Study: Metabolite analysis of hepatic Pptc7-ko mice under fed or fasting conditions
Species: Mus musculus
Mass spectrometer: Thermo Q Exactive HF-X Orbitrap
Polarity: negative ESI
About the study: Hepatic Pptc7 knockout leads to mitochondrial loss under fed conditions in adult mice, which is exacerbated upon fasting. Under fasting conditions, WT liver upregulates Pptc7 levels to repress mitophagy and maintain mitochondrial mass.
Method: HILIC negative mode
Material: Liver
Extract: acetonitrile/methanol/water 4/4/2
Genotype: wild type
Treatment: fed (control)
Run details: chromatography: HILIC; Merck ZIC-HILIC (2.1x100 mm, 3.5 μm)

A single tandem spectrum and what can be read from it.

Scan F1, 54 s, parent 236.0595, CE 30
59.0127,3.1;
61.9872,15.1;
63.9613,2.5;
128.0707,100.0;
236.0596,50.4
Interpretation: The ion is C8H14NO5S-.
